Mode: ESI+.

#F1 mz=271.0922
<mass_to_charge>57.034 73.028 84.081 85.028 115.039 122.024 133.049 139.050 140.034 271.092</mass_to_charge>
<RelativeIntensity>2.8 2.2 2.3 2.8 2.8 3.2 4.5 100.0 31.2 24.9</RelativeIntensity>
<ann>"" "" "" "" "" "" "C5H9O4+" "C6H7N2O2+" "C6H6NO3+" "C11H15N2O6+ (precursor)"</ann>
What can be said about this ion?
Likely formula C11H14N2O6 ([M+H]+, ion C11H15N2O6+). (p = 0.86). Energy setting: 30.
Candidates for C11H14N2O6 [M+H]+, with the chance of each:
- 1 Beta-ribofuranosylpyridin-4-one 3-carboxamide, NC(=O)c1cn(C2OC(CO)C(O)C2O)ccc1=O (14%)
- NC(=O)c1cccn(C2OC(CO)C(O)C2O)c1=O (6%)
- other (80%)

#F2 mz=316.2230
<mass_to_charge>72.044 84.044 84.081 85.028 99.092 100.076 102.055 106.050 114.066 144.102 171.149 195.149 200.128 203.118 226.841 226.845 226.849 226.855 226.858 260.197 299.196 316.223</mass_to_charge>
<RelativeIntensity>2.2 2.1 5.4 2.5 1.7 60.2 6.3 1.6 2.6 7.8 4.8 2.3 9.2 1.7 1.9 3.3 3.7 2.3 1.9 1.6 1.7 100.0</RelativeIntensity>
<ann>"" "" "C5H10N+" "C4H5O2+" "" "C5H10NO+" "C4H8NO2+" "" "C4H8N3O+" "C7H14NO2+" "C9H19N2O+" "" "C10H18NO3+" "" "" "" "" "" "" "" "" "C15H30N3O4+ (precursor)"</ann>
Best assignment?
Likely formula C15H29N3O4 ([M+H]+, ion C15H30N3O4+). (p = 0.89). Energy setting: 30.

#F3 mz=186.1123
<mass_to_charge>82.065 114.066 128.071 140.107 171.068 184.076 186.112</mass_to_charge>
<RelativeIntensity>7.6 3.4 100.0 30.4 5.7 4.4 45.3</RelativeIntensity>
<ann>"C5H8N+" "" "C6H10NO2+" "C8H14NO+" "" "" "C9H16NO3+ (precursor)"</ann>
What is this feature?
Likely formula C9H15NO3 ([M+H]+, ion C9H16NO3+). (p = 0.95). Energy setting: 30.

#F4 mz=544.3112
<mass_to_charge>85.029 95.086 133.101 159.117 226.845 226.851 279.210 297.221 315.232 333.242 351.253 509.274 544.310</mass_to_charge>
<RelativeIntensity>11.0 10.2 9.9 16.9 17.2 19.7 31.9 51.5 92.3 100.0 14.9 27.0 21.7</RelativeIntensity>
<ann>"C4H5O2+" "C7H11+" "C10H13+" "C12H15+" "" "" "C21H27+" "C21H29O+" "C21H31O2+" "C21H33O3+" "C21H35O4+" "C27H41O9+" "C27H46NO10+ (precursor)"</ann>
Best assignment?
Likely formula C27H42O10 ([M+NH4]+, ion C27H46NO10+). Likely class: Steroids and steroid derivatives. (p = 0.93). Energy setting: 30.

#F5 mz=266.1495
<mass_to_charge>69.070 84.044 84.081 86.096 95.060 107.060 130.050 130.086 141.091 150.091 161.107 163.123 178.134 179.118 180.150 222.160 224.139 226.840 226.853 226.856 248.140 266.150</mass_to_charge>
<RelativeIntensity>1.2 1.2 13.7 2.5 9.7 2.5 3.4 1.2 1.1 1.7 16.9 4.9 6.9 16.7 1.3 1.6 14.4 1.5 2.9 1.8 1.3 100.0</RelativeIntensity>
<ann>"C5H9+" "C4H6NO+" "C5H10N+" "C5H12N+" "C5H7N2+" "C6H7N2+" "C5H8NO3+" "C6H12NO2+" "C8H13O2+" "C9H12NO+" "C10H13N2+" "C10H15N2+" "C10H16N3+" "C10H15N2O+" "C10H18N3+" "C12H20N3O+" "C11H18N3O2+" "" "" "" "C13H18N3O2+" "C13H20N3O3+ (precursor)"</ann>
What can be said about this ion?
Likely formula C13H19N3O3 ([M+H]+, ion C13H20N3O3+). (p = 0.87). Energy setting: 30.

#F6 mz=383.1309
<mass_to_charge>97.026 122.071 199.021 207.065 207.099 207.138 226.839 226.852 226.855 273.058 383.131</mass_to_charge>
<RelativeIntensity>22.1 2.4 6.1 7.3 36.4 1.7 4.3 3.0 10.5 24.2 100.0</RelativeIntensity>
<ann>"C3H6NaO2+" "" "C6H8NaO6+" "C11H11O4+" "C10H16NaO3+" "C13H19O2+" "" "" "" "C9H14NaO8+" "C16H24NaO9+ (precursor)"</ann>
What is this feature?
Ion formula C16H24NaO9+; adduct and structure open. This ion alone may not settle the call. (p = 0.92). Energy setting: 30.

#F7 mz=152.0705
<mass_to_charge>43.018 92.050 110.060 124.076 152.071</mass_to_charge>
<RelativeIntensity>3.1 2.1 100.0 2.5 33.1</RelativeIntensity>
<ann>"" "" "C6H8NO+" "" "C8H10NO2+ (precursor)"</ann>
Annotation?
Ion formula C8H10NO2+; adduct and structure open. (p = 1.00). Energy setting: 30.

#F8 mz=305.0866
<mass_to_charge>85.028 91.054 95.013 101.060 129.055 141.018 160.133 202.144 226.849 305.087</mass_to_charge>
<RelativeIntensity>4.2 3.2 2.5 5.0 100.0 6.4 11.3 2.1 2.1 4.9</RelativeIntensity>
<ann>"C4H5O2+" "" "" "C5H9O2+" "C6H9O3+" "C6H5O4+" "" "" "" "C12H17O9+ (precursor)"</ann>
Best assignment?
Likely formula C12H16O9 ([M+H]+, ion C12H17O9+). (p = 0.93). Energy setting: 30.
Candidates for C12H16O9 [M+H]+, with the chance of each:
- CC1=C(OC2OC(C(=O)O)C(O)C(O)C2O)C(=O)C(C)O1 (in silico) (16%)
- other (84%)

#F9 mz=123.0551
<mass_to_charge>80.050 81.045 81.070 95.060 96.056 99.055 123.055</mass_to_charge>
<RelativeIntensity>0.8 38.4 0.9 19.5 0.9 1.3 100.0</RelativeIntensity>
<ann>"" "C4H5N2+" "" "C5H7N2+" "" "" "C6H7N2O+ (precursor)"</ann>
Which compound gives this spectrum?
Ion formula C6H7N2O+; adduct and structure open. Likely class: Azoles. (p = 1.00). Energy setting: 30.

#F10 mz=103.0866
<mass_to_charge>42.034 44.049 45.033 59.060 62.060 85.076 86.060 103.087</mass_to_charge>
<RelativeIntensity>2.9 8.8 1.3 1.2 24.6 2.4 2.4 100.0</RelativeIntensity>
<ann>"C2H4N+" "C2H6N+" "C2H5O+" "C2H7N2+" "C2H8NO+" "C4H9N2+" "C4H8NO+" "C4H11N2O+ (precursor)"</ann>
Annotation?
Ion formula C4H11N2O+; adduct and structure open. (p = 1.00). Energy setting: 30.

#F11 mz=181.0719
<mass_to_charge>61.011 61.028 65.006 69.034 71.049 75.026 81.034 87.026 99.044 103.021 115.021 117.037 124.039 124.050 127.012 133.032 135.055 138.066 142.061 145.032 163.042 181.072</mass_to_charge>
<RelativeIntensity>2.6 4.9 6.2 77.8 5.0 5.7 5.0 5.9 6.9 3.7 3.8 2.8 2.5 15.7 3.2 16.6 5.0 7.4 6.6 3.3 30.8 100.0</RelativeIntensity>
<ann>"" "C2H5O2+" "" "C4H5O+" "C4H7O+" "" "C5H5O+" "" "C5H7O2+" "" "" "" "" "C5H6N3O+" "" "" "" "C6H8N3O+" "C5H8N3O2+" "" "" "C7H9N4O2+ (precursor)"</ann>
What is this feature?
Likely formula C7H8N4O2 ([M+H]+, ion C7H9N4O2+). (p = 0.93). Energy setting: 30.
Candidates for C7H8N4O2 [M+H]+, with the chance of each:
- Theophylline, Cn1c(=O)c2[nH]cnc2n(C)c1=O (11%)
- 1-methyl-8-methylidene-7,9-dihydro-3H-purine-2,6-dione, C=C1Nc2[nH]c(=O)n(C)c(=O)c2N1 (7%)
- 1,9-dimethyl-3H-purine-2,6-dione, Cn1c(=O)[nH]c2c(ncn2C)c1=O (5%)
- Paraxanthine, Cn1c(O)nc2ncn(C)c2c1=O (4%)
- other (73%)

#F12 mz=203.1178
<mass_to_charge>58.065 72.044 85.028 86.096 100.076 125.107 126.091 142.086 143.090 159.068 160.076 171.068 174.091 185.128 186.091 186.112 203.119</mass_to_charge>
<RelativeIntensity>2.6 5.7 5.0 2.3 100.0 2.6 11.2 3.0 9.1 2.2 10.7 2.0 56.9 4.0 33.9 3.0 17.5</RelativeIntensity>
<ann>"" "C3H6NO+" "" "" "C5H10NO+" "" "C7H12NO+" "" "" "" "C10H10NO+" "" "C11H12NO+" "" "C12H12NO+" "" "C12H15N2O+ (precursor)"</ann>
Annotation?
Ion formula C12H15N2O+; adduct and structure open. Likely class: Harmala alkaloids. (p = 1.00). Energy setting: 30.

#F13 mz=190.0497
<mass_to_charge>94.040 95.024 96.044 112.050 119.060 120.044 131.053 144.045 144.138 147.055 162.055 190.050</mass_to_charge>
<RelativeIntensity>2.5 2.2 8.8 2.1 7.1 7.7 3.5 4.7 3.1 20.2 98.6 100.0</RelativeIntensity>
<ann>"" "" "" "" "" "C7H6NO+" "" "C9H6NO+" "" "" "C9H8NO2+" "C10H8NO3+ (precursor)"</ann>
Best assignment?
Likely formula C10H7NO3 ([M+H]+, ion C10H8NO3+). (p = 0.95). Energy setting: 30.
Candidates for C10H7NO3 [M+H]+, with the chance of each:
- Kynurenic acid, O=C(O)c1cc(=O)c2ccccc2[nH]1 (29%)
- 8-hydroxy-2-quinolinecarboxylic acid, O=C(O)c1ccc2cccc(O)c2n1 (4%)
- other (67%)

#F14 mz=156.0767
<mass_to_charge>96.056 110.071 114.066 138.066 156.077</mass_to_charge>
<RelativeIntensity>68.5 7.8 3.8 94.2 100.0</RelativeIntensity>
<ann>"C4H6N3+" "C5H8N3+" "C4H8N3O+" "C6H8N3O+" "C6H10N3O2+ (precursor)"</ann>
Which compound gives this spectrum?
Likely formula C6H9N3O2 ([M+H]+, ion C6H10N3O2+). (p = 0.95). Energy setting: 30.

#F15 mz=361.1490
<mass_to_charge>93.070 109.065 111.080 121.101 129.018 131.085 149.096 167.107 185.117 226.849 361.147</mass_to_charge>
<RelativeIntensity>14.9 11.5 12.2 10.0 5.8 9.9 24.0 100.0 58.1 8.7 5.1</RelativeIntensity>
<ann>"C7H9+" "C7H9O+" "C7H11O+" "C9H13+" "C5H5O4+" "C10H11+" "C10H13O+" "C10H15O2+" "C10H17O3+" "" "C16H25O9+ (precursor)"</ann>
Best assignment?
Ion formula C16H25O9+; adduct and structure open. (p = 0.94). Energy setting: 30.

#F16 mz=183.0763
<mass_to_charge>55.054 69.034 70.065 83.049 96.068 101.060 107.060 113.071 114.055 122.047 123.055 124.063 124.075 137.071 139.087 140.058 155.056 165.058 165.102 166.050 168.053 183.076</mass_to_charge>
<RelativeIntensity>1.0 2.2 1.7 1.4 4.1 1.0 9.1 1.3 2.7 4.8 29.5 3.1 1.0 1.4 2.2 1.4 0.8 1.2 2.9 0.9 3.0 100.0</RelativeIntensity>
<ann>"" "C4H5O+" "C4H8N+" "C5H7O+" "" "" "C6H7N2+" "C5H9N2O+" "C5H8NO2+" "C6H6N2O+•" "C6H7N2O+" "C6H8N2O+•" "" "C7H9N2O+" "C7H11N2O+" "" "" "" "" "" "C7H8N2O3+•" "C8H11N2O3+ (precursor)"</ann>
Which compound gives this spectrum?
Likely formula C8H10N2O3 ([M+H]+, ion C8H11N2O3+). (p = 0.81). Energy setting: 30.

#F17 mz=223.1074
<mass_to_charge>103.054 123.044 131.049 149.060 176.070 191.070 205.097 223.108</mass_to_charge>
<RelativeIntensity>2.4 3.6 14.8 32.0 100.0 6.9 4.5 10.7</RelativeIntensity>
<ann>"" "" "C9H7O+" "C9H9O2+" "C10H10NO2+" "" "C11H13N2O2+" "C11H15N2O3+ (precursor)"</ann>
Identity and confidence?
Ion formula C11H15N2O3+; adduct and structure open. (p = 0.99). Energy setting: 30.

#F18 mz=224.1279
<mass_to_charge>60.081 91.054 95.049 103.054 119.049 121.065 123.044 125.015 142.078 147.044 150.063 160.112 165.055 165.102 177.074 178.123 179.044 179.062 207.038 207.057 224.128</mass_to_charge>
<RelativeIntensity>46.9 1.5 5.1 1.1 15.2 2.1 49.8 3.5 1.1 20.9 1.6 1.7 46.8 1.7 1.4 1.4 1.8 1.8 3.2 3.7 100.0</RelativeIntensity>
<ann>"C3H10N+" "" "C6H7O+" "" "C8H7O+" "C8H9O+" "C7H7O2+" "" "" "C9H7O2+" "" "" "C9H9O3+" "" "" "" "" "" "" "" "C12H18NO3+ (precursor)"</ann>
Annotation?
Ion formula C12H18NO3+; adduct and structure open. (p = 1.00). Energy setting: 30.

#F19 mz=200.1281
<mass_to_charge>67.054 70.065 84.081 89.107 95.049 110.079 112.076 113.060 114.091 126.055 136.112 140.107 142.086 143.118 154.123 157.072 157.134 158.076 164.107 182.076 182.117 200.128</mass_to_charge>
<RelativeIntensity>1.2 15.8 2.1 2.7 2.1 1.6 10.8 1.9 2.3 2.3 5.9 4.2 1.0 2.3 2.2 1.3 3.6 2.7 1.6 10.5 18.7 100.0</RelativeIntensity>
<ann>"C5H7+" "C4H8N+" "C5H10N+" "" "C6H7O+" "" "C6H10NO+" "C6H9O2+" "C6H12NO+" "C6H8NO2+" "C9H14N+" "C8H14NO+" "C7H12NO2+" "" "C9H16NO+" "" "" "" "C10H14NO+" "" "C10H16NO2+" "C10H18NO3+ (precursor)"</ann>
Best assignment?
Ion formula C10H18NO3+; adduct and structure open. (p = 1.00). Energy setting: 30.

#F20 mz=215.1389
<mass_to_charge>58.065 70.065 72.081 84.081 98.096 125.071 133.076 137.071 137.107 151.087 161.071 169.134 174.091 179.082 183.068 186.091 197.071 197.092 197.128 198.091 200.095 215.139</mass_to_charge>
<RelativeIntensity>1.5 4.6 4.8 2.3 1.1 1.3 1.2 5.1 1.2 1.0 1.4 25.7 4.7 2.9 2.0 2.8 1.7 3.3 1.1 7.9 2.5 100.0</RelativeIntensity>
<ann>"C3H8N+" "C4H8N+" "C4H10N+" "C5H10N+" "C6H12N+" "C6H9N2O+" "C8H9N2+" "C7H9N2O+" "C8H13N2+" "" "" "C9H17N2O+" "" "" "" "" "" "" "C10H17N2O2+" "" "" "C10H19N2O3+ (precursor)"</ann>
What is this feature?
Ion formula C10H19N2O3+; adduct and structure open. (p = 0.98). Energy setting: 30.

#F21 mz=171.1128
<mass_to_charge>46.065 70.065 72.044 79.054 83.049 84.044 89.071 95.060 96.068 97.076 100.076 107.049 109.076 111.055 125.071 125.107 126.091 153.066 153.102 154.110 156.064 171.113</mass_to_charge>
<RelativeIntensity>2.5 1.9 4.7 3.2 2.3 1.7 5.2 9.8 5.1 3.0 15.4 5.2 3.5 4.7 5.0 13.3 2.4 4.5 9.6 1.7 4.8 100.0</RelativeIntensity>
<ann>"C2H8N+" "C4H8N+" "C3H6NO+" "C6H7+" "C5H7O+" "C4H6NO+" "C3H9N2O+" "C5H7N2+" "" "C5H9N2+" "C5H10NO+" "C7H7O+" "C6H9N2+" "C5H7N2O+" "C6H9N2O+" "C7H13N2+" "C7H12NO+" "" "C8H13N2O+" "" "" "C8H15N2O2+ (precursor)"</ann>
Which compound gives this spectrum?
Ion formula C8H15N2O2+; adduct and structure open. (p = 0.98). Energy setting: 30.

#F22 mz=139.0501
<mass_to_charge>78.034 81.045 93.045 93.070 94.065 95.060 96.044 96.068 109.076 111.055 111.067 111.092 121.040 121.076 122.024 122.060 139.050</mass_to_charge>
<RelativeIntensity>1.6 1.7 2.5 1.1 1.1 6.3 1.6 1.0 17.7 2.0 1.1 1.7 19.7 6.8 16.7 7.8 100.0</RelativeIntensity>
<ann>"C5H4N+" "C4H5N2+" "C5H5N2+" "" "" "C5H7N2+" "C5H6NO+" "" "" "C5H7N2O+" "" "" "C6H5N2O+" "" "C6H4NO2+" "" "C6H7N2O2+ (precursor)"</ann>
Identity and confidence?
Likely formula C6H6N2O2 ([M+H]+, ion C6H7N2O2+). (p = 0.98). Energy setting: 30.
Candidates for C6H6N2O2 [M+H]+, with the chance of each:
- 6-aminonicotinic acid, Nc1ccc(C(=O)O)cn1 (10%)
- 2-methanimidoyl-1H-pyrrole-3-carboxylic acid, N=Cc1[nH]ccc1C(=O)O (6%)
- 4-aminonicotinic acid, Nc1ccncc1C(=O)O (5%)
- 2-aminonicotinic acid, Nc1ncccc1C(=O)O (4%)
- other (75%)

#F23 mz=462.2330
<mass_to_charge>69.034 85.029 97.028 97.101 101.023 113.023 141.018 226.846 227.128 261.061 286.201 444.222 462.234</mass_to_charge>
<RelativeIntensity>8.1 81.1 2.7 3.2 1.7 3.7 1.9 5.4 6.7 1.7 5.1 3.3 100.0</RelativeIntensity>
<ann>"C4H5O+" "C4H5O2+" "" "" "" "C5H5O3+" "" "" "C12H19O4+" "" "C15H28NO4+" "C21H34NO9+" "C21H36NO10+ (precursor)"</ann>
What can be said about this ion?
Ion formula C21H36NO10+; adduct and structure open. (p = 0.99). Energy setting: 30.

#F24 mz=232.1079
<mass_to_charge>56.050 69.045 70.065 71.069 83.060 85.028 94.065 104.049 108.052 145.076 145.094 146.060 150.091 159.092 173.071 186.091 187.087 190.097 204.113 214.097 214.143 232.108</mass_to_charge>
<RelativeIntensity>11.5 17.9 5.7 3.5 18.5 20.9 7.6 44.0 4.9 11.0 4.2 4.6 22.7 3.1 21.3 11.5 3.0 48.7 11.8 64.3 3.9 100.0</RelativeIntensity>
<ann>"C3H6N+" "C3H5N2+" "C4H8N+" "" "C4H7N2+" "C4H5O2+" "C6H8N+" "C7H6N+" "" "C9H9N2+" "" "C9H8NO+" "C9H12NO+" "C10H11N2+" "C10H9N2O+" "" "C11H11N2O+" "C10H12N3O+" "C11H14N3O+" "C12H12N3O+" "" "C12H14N3O2+ (precursor)"</ann>
Which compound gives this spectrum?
Likely formula C12H13N3O2 ([M+H]+, ion C12H14N3O2+). (p = 0.92). Energy setting: 30.
Candidates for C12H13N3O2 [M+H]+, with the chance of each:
- N-(5-methyl-3-oxo-2-phenyl-1H-pyrazol-4-yl)acetamide, CC(=O)Nc1c(C)[nH]n(-c2ccccc2)c1=O (24%)
- CC(=O)Nc1cn(C)n(-c2ccccc2)c1=O (in silico) (5%)
- N-(2-methyl-5-oxo-1-phenyl-4H-imidazol-4-yl)acetamide, CC(=O)NC1N=C(C)N(c2ccccc2)C1=O (5%)
- 4-Formylaminoantipyrine, Cc1c(NC=O)c(=O)n(-c2ccccc2)n1C (5%)
- other (61%)

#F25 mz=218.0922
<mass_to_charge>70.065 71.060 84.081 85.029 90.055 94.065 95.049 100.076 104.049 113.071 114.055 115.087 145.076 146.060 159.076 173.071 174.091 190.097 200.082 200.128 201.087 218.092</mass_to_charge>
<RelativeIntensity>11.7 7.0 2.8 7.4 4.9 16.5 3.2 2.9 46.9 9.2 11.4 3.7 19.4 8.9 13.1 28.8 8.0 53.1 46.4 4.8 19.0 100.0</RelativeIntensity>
<ann>"C4H8N+" "C3H7N2+" "" "C4H5O2+" "C3H8NO2+" "C6H8N+" "C6H7O+" "" "C7H6N+" "C5H9N2O+" "C5H8NO2+" "" "C9H9N2+" "C9H8NO+" "" "C10H9N2O+" "" "C10H12N3O+" "C11H10N3O+" "" "" "C11H12N3O2+ (precursor)"</ann>
What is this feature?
Likely formula C11H11N3O2 ([M+H]+, ion C11H12N3O2+). (p = 0.96). Energy setting: 30.
Candidates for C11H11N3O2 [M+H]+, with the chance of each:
- N-(5-methyl-3-oxo-2-phenyl-1H-pyrazol-4-yl)formamide, Cc1[nH]n(-c2ccccc2)c(=O)c1NC=O (39%)
- N-(1-methyl-3-oxo-2-phenylpyrazol-4-yl)formamide, Cn1cc(NC=O)c(=O)n1-c1ccccc1 (4%)
- 1,5-dimethyl-4-nitroso-2-phenylpyrazol-3-one, Cc1c(N=O)c(=O)n(-c2ccccc2)n1C (3%)
- other (54%)
